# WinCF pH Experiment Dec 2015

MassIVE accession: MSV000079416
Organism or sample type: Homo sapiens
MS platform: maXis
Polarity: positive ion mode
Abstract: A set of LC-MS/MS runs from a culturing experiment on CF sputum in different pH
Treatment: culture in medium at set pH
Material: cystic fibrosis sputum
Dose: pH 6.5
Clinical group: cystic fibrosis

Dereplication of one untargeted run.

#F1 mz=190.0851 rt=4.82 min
LARGE, 33-100%: [130.065 [C9H8N+]]
MEDIUM, 8-33%: [131.069	103.056]
SMALL, 0-8%: [115.055	156.014	116.062	112.992	99.011	144.081 [C10H10N+]	129.069 [C10H9+]	131.917	90.046	133.064 [C9H9O+]	97.993	116.047	128.052	107.050	134.945	118.069	110.085	159.066	107.961	131.962	107.091	170.959	149.057	103.075	117.059]
Interpretation: Ion C11H12NO2+, likely [M+H]+ of C11H11NO2; structure open. Estimated probability 0.92.

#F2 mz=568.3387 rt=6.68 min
LARGE, 33-100%: [184.072 [C5H15NO4P+]]
MEDIUM, 8-33%: [104.107 [C5H14NO+]	481.228	412.816	148.114	310.766	174.076 [C7H12NO4+]	425.359 [C26H49O4+]	444.038	246.784	304.275	491.261	155.003	508.238	208.000 [C5H7NO6P+]	349.273 [C22H37O3+]	159.118	272.292 [C17H38NO+]	133.099	329.653	361.263	423.917	485.453	234.043 [C12H11O3P+•]	309.205 [C18H29O4+]	300.279	315.197	414.790]
Interpretation: Lipid: LPC 22:6 (C30H50NO7P, [M+H]+).

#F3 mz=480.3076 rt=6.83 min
LARGE, 33-100%: [339.287 [C21H39O3+]	341.303 [C21H41O3+]	104.108]
MEDIUM, 8-33%: [478.321	340.288	184.074 [C12H10NO+]	121.100 [C9H13+]	109.101 [C8H13+]	123.115	97.105	265.249	342.303]
SMALL, 0-8%: [265.270	111.082	308.292 [C20H38NO+]	95.085 [C7H11+]	167.110	208.065	456.359	112.119	238.968	270.121	139.124	177.082	343.210	155.005	185.152 [C11H21O2+]	310.308 [C20H40NO+]]
Interpretation: The ion is C23H47NO7P+. Class: Glycerophospholipids. Estimated probability 0.98.

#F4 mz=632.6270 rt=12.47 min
LARGE, 33-100%: [264.266 [C18H34N+]]
MEDIUM, 8-33%: [630.587	252.266 [C17H34N+]	268.298 [C18H38N+]	282.279 [C18H36NO+]	465.974	510.567	269.308	603.642	325.306	616.642	95.088	522.601	547.355	312.298	520.494	376.241	253.269	631.029	112.087	332.263	455.218	137.131 [C10H17+]	402.396	482.242	495.572	629.643	110.059 [C6H8NO+]]
Interpretation: ceramide; Cer 18:1;O2/24:0; C42H83NO3; [M+H-H2O]+. Double-bond positions are not determined.

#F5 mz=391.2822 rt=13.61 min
LARGE, 33-100%: [149.022 [C8H5O3+]]
MEDIUM, 8-33%: [131.008	189.030	234.014	234.973	313.212	319.212	325.153	232.933	329.181	211.094	300.933	98.063	300.205	273.082	341.248 [C23H33O2+]	229.159 [C16H21O+]	230.965	182.954	389.233]
SMALL, 0-8%: [226.991	229.044	168.067	239.991	328.152	283.123	255.087	136.060]
Interpretation: The ion is C24H39O4+. Class: Benzene and substituted derivatives. Estimated probability 0.98.
